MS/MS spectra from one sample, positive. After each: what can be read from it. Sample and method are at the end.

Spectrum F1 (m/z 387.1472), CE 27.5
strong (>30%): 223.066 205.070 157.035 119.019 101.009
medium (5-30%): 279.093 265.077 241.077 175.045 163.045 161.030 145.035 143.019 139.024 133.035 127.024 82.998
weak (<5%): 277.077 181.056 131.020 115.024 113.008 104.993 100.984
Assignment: No annotation.

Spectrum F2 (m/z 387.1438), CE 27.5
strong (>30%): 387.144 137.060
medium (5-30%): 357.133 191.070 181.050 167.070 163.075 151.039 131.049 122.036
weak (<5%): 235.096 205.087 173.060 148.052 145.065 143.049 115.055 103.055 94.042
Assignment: The ion is C21H23O7+.
Fragment ions: 103.055 C8H7+; 131.049 C9H7O+; 137.060 C8H9O2+; 151.039 C8H7O3+; 163.075 C10H11O2+; 167.070 C9H11O3+; 173.060 C11H9O2+; 181.050 C9H9O4+; 191.070 C11H11O3+; 357.133 C20H21O6+; 387.144 C21H23O7+ (precursor)

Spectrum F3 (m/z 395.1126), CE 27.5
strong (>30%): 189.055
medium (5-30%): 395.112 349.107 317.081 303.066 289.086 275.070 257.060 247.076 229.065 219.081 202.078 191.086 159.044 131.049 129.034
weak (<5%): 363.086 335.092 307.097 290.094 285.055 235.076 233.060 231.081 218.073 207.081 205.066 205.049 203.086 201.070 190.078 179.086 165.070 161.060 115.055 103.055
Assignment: Ion formula probably C22H19O7+.
Fragment ions: 129.034 C9H5O+; 131.049 C9H7O+; 159.044 C10H7O2+; 189.055 C11H9O3+; 191.086 C15H11+; 205.066 C15H9O+; 219.081 C16H11O+; 229.065 C17H9O+; 247.076 C17H11O2+; 275.070 C18H11O3+; 289.086 C19H13O3+; 303.066 C19H11O4+; 317.081 C20H13O4+; 395.112 C22H19O7+ (precursor)

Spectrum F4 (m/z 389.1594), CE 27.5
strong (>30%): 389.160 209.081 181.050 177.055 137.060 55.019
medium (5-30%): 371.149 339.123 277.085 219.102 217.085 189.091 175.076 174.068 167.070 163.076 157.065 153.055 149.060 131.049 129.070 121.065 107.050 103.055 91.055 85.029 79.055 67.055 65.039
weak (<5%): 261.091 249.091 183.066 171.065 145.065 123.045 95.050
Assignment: The ion is C21H25O7+. Likely class: Furanoid lignans.
Fragment ions: 55.019 C3H3O+; 65.039 C5H5+; 67.055 C5H7+; 79.055 C6H7+; 85.029 C4H5O2+; 91.055 C7H7+; 95.050 C6H7O+; 103.055 C8H7+; 107.050 C7H7O+; 121.065 C8H9O+; 123.045 C7H7O2+; 129.070 C10H9+; 131.049 C9H7O+; 137.060 C8H9O2+; 145.065 C10H9O+; 149.060 C9H9O2+; 153.055 C8H9O3+; 157.065 C11H9O+; 163.076 C10H11O2+; 167.070 C9H11O3+; 171.065 C8H11O4+; 175.076 C11H11O2+; 177.055 C10H9O3+; 181.050 C9H9O4+; 183.066 C9H11O4+; 189.091 C12H13O2+; 209.081 C11H13O4+; 219.102 C13H15O3+; 261.091 C18H13O2+; 339.123 C20H19O5+; 371.149 C21H23O6+; 389.160 C21H25O7+ (precursor)

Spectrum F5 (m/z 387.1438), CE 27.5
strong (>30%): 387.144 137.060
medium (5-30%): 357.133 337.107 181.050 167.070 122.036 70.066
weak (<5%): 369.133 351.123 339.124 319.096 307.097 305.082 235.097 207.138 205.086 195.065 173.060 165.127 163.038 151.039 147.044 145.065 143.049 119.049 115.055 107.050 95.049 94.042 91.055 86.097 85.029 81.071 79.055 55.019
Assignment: The ion is C21H23O7+.
Fragment ions: 85.029 C4H5O2+; 91.055 C7H7+; 137.060 C8H9O2+; 167.070 C9H11O3+; 173.060 C11H9O2+; 181.050 C9H9O4+; 207.138 C13H19O2+; 305.082 C19H13O4+; 337.107 C20H17O5+; 351.123 C21H19O5+; 357.133 C20H21O6+; 387.144 C21H23O7+ (precursor)

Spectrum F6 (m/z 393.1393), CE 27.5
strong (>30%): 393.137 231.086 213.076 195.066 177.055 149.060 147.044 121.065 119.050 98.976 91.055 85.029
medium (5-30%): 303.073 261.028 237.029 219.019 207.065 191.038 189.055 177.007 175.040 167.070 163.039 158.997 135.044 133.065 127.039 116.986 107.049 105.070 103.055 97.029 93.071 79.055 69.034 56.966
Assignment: No annotation.

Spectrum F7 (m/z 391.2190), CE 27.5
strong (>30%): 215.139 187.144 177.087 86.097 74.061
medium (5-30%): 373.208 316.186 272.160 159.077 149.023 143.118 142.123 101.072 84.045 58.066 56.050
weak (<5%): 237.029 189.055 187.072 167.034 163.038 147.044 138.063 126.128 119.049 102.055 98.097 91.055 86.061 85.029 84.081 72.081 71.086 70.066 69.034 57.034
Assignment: C16H31N4O7+; most likely C16H30N4O7 as [M+H]+. No structure assigned.
Fragment ions: 56.050 C3H6N+; 58.066 C3H8N+; 74.061 C3H8NO+; 84.045 C4H6NO+; 85.029 C4H5O2+; 86.097 C5H12N+; 101.072 C4H9N2O+; 142.123 C8H16NO+; 143.118 C7H15N2O+; 147.044 C9H7O2+; 149.023 C8H5O3+; 159.077 C6H11N2O3+; 177.087 C6H13N2O4+; 187.144 C9H19N2O2+; 215.139 C10H19N2O3+; 373.208 C16H29N4O6+

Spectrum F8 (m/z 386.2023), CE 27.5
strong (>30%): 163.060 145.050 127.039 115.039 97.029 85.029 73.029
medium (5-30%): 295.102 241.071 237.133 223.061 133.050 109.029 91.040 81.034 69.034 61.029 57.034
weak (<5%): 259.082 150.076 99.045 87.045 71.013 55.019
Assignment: C15H32NO10+; most likely C15H28O10 as [M+NH4]+. No structure assigned.
Structure candidates for C15H28O10 [M+NH4]+, most likely first: CCCCOC1OC(COC2OCC(O)C(O)C2O)C(O)C(O)C1O (in silico): 7%; CCC(C)OC1OC(COC2OCC(O)C(O)C2O)C(O)C(O)C1O (in silico): 5%; CC(C)COC1OC(COC2OCC(O)C(O)C2O)C(O)C(O)C1O (in silico): 4%; something else: 84%
Fragment ions: 57.034 C3H5O+; 61.029 C2H5O2+; 69.034 C4H5O+; 73.029 C3H5O2+; 81.034 C5H5O+; 85.029 C4H5O2+; 91.040 C3H7O3+; 97.029 C5H5O2+; 109.029 C6H5O2+; 115.039 C5H7O3+; 127.039 C6H7O3+; 133.050 C5H9O4+; 145.050 C6H9O4+; 163.060 C6H11O5+; 237.133 C10H21O6+

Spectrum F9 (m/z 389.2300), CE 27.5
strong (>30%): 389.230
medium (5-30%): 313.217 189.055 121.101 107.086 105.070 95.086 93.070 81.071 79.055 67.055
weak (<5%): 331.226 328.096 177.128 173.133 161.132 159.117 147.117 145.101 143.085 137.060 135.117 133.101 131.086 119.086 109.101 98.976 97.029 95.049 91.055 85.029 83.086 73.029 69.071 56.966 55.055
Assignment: C21H34NaO5+; most likely C21H34O5 as [M+Na]+. No structure assigned.
Structure candidates for C21H34O5 [M+Na]+, most likely first: CC12CCC(O)CC1CCC1C2C(O)CC2(C)C1CCC2(O)C(=O)CO: 17%; something else: 83%
Fragment ions: 55.055 C4H7+; 67.055 C5H7+; 69.071 C5H9+; 73.029 C3H5O2+; 79.055 C6H7+; 81.071 C6H9+; 83.086 C6H11+; 85.029 C4H5O2+; 91.055 C7H7+; 93.070 C7H9+; 95.049 C6H7O+; 95.086 C7H11+; 97.029 C5H5O2+; 105.070 C8H9+; 107.086 C8H11+; 109.101 C8H13+; 119.086 C9H11+; 121.101 C9H13+; 131.086 C10H11+; 133.101 C10H13+; 135.117 C10H15+; 137.060 C8H9O2+; 143.085 C11H11+; 145.101 C11H13+; 147.117 C11H15+; 159.117 C12H15+; 161.132 C12H17+; 173.133 C13H17+; 177.128 C12H17O+; 189.055 C11H9O3+; 313.217 C21H29O2+; 331.226 C19H32NaO3+; 389.230 C21H34NaO5+ (precursor)

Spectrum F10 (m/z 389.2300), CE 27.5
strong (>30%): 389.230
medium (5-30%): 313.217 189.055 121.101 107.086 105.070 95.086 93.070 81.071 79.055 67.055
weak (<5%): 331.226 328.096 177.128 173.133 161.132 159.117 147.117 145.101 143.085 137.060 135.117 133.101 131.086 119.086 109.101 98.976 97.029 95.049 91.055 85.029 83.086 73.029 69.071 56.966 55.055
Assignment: C21H34NaO5+; most likely C21H34O5 as [M+Na]+. No structure assigned.
Structure candidates for C21H34O5 [M+Na]+, most likely first: CC12CCC(O)CC1CCC1C2C(O)CC2(C)C1CCC2(O)C(=O)CO: 17%; something else: 83%
Fragment ions: 55.055 C4H7+; 67.055 C5H7+; 69.071 C5H9+; 73.029 C3H5O2+; 79.055 C6H7+; 81.071 C6H9+; 83.086 C6H11+; 85.029 C4H5O2+; 91.055 C7H7+; 93.070 C7H9+; 95.049 C6H7O+; 95.086 C7H11+; 97.029 C5H5O2+; 105.070 C8H9+; 107.086 C8H11+; 109.101 C8H13+; 119.086 C9H11+; 121.101 C9H13+; 131.086 C10H11+; 133.101 C10H13+; 135.117 C10H15+; 137.060 C8H9O2+; 143.085 C11H11+; 145.101 C11H13+; 147.117 C11H15+; 159.117 C12H15+; 161.132 C12H17+; 173.133 C13H17+; 177.128 C12H17O+; 189.055 C11H9O3+; 313.217 C21H29O2+; 331.226 C19H32NaO3+; 389.230 C21H34NaO5+ (precursor)

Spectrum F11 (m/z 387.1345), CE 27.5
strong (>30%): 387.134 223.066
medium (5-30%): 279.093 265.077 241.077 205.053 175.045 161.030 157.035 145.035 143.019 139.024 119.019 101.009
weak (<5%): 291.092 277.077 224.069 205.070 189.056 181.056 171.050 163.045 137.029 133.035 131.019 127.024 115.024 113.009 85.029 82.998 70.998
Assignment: Unassigned.

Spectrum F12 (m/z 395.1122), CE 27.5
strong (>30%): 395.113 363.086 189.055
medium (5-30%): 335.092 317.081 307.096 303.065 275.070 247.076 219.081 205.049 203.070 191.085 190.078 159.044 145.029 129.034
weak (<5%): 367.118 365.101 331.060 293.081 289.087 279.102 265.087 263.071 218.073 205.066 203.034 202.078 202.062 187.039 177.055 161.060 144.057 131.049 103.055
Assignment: Ion formula probably C22H19O7+.
Fragment ions: 129.034 C9H5O+; 131.049 C9H7O+; 145.029 C9H5O2+; 159.044 C10H7O2+; 161.060 C10H9O2+; 177.055 C10H9O3+; 189.055 C11H9O3+; 191.085 C15H11+; 203.070 C12H11O3+; 205.049 C11H9O4+; 205.066 C15H9O+; 219.081 C16H11O+; 247.076 C17H11O2+; 265.087 C17H13O3+; 275.070 C18H11O3+; 279.102 C18H15O3+; 303.065 C19H11O4+; 317.081 C20H13O4+; 335.092 C20H15O5+; 363.086 C21H15O6+; 367.118 C21H19O6+; 395.113 C22H19O7+ (precursor)

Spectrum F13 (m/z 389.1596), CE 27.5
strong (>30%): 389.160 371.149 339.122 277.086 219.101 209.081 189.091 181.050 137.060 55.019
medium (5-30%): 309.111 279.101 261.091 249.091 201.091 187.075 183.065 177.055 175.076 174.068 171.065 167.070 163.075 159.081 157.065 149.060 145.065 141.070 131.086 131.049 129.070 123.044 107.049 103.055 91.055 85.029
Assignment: The ion is C21H25O7+. Likely class: Furanoid lignans.
Fragment ions: 55.019 C3H3O+; 85.029 C4H5O2+; 91.055 C7H7+; 103.055 C8H7+; 107.049 C7H7O+; 123.044 C7H7O2+; 129.070 C10H9+; 131.049 C9H7O+; 131.086 C10H11+; 137.060 C8H9O2+; 141.070 C11H9+; 145.065 C10H9O+; 149.060 C9H9O2+; 157.065 C11H9O+; 159.081 C11H11O+; 163.075 C10H11O2+; 167.070 C9H11O3+; 171.065 C8H11O4+; 174.068 C11H10O2+•; 175.076 C11H11O2+; 177.055 C10H9O3+; 181.050 C9H9O4+; 183.065 C9H11O4+; 187.075 C12H11O2+; 189.091 C12H13O2+; 201.091 C13H13O2+; 209.081 C11H13O4+; 219.101 C13H15O3+; 261.091 C18H13O2+; 277.086 C18H13O3+; 279.101 C18H15O3+; 371.149 C21H23O6+; 389.160 C21H25O7+ (precursor)

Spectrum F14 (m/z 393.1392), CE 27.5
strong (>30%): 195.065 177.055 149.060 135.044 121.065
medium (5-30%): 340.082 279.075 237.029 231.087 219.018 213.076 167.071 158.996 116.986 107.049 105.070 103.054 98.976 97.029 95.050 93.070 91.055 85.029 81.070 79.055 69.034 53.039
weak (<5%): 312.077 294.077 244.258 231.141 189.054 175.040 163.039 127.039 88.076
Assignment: C16H25O11+; most likely C16H24O11 as [M+H]+. No structure assigned. Likely class: Prenol lipids.
Fragment ions: 53.039 C4H5+; 69.034 C4H5O+; 79.055 C6H7+; 81.070 C6H9+; 85.029 C4H5O2+; 91.055 C7H7+; 93.070 C7H9+; 95.050 C6H7O+; 97.029 C5H5O2+; 103.054 C8H7+; 105.070 C8H9+; 107.049 C7H7O+; 121.065 C8H9O+; 127.039 C6H7O3+; 135.044 C8H7O2+; 149.060 C9H9O2+; 163.039 C9H7O3+; 167.071 C9H11O3+; 177.055 C10H9O3+; 189.054 C11H9O3+; 195.065 C10H11O4+; 213.076 C10H13O5+; 231.087 C10H15O6+

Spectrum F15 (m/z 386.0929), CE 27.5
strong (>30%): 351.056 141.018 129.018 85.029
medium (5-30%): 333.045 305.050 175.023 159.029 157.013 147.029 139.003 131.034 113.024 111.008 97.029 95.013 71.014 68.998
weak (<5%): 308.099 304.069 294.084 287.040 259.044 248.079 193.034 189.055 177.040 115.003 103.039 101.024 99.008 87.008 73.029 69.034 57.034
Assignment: Ion formula probably C12H20NO13+.
Fragment ions: 68.998 C3HO2+; 71.014 C3H3O2+; 73.029 C3H5O2+; 85.029 C4H5O2+; 95.013 C5H3O2+; 97.029 C5H5O2+; 111.008 C5H3O3+; 113.024 C5H5O3+; 129.018 C5H5O4+; 131.034 C5H7O4+; 141.018 C6H5O4+; 147.029 C5H7O5+; 157.013 C6H5O5+; 159.029 C6H7O5+; 175.023 C6H7O6+; 193.034 C6H9O7+; 305.050 C11H13O10+; 333.045 C12H13O11+; 351.056 C12H15O12+

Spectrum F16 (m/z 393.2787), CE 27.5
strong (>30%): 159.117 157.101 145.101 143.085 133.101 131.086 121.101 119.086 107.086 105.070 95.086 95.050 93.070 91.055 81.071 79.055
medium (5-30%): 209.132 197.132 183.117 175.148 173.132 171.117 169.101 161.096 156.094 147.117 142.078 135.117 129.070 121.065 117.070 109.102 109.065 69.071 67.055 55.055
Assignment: The ion is C27H37O2+. Likely class: Prenol lipids.
Fragment ions: 55.055 C4H7+; 67.055 C5H7+; 69.071 C5H9+; 79.055 C6H7+; 81.071 C6H9+; 91.055 C7H7+; 93.070 C7H9+; 95.050 C6H7O+; 95.086 C7H11+; 105.070 C8H9+; 107.086 C8H11+; 109.065 C7H9O+; 109.102 C8H13+; 117.070 C9H9+; 119.086 C9H11+; 121.065 C8H9O+; 121.101 C9H13+; 129.070 C10H9+; 131.086 C10H11+; 133.101 C10H13+; 135.117 C10H15+; 142.078 C11H10+•; 143.085 C11H11+; 145.101 C11H13+; 147.117 C11H15+; 156.094 C12H12+•; 157.101 C12H13+; 159.117 C12H15+; 161.096 C11H13O+; 169.101 C13H13+; 171.117 C13H15+; 173.132 C13H17+; 175.148 C13H19+; 183.117 C14H15+; 197.132 C15H17+; 209.132 C16H17+

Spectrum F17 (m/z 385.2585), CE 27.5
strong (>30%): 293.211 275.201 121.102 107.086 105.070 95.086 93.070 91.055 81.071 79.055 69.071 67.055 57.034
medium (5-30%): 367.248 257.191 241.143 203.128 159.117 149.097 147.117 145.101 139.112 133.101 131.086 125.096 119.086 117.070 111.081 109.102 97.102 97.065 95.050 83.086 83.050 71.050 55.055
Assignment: The ion is C21H37O6+.
Fragment ions: 55.055 C4H7+; 57.034 C3H5O+; 67.055 C5H7+; 69.071 C5H9+; 71.050 C4H7O+; 79.055 C6H7+; 81.071 C6H9+; 83.050 C5H7O+; 83.086 C6H11+; 91.055 C7H7+; 93.070 C7H9+; 95.050 C6H7O+; 95.086 C7H11+; 97.065 C6H9O+; 97.102 C7H13+; 105.070 C8H9+; 107.086 C8H11+; 109.102 C8H13+; 111.081 C7H11O+; 117.070 C9H9+; 119.086 C9H11+; 121.102 C9H13+; 125.096 C8H13O+; 131.086 C10H11+; 133.101 C10H13+; 139.112 C9H15O+; 145.101 C11H13+; 147.117 C11H15+; 149.097 C10H13O+; 159.117 C12H15+; 203.128 C10H19O4+; 241.143 C13H21O4+; 257.191 C18H25O+; 275.201 C18H27O2+; 293.211 C18H29O3+; 367.248 C21H35O5+

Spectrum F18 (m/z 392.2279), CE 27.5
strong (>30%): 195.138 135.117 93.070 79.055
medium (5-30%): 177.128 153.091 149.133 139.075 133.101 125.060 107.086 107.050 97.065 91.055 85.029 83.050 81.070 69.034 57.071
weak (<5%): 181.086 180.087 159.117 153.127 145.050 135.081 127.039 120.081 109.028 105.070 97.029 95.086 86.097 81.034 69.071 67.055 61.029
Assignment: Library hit: 2-[2-[(Z)-pent-2-enyl]-3-[3,4,5-trihydroxy-6-(hydroxymethyl)oxan-2-yl]oxycyclopentyl]acetic acid; C18H30O8; [M+NH4]+; CCC=CCC1C(CC(=O)O)CCC1OC1OC(CO)C(O)C(O)C1O. Regioisomers cannot be ruled out by MS2. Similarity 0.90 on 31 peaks.
Fragment ions: 57.071 C4H9+; 61.029 C2H5O2+; 67.055 C5H7+; 69.034 C4H5O+; 69.071 C5H9+; 79.055 C6H7+; 81.034 C5H5O+; 81.070 C6H9+; 83.050 C5H7O+; 85.029 C4H5O2+; 91.055 C7H7+; 93.070 C7H9+; 95.086 C7H11+; 97.029 C5H5O2+; 97.065 C6H9O+; 105.070 C8H9+; 107.050 C7H7O+; 107.086 C8H11+; 125.060 C7H9O2+; 127.039 C6H7O3+; 133.101 C10H13+; 135.117 C10H15+; 139.075 C8H11O2+; 145.050 C6H9O4+; 149.133 C11H17+; 153.127 C10H17O+; 177.128 C12H17O+; 180.087 C6H14NO5+; 195.138 C12H19O2+

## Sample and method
Study organism: Gardenia jasminoides
Mass spectrometer: Q Exactive
Dataset: Reference metabolome of Gardenia jasminoides, several tissues, redundant spectra removed
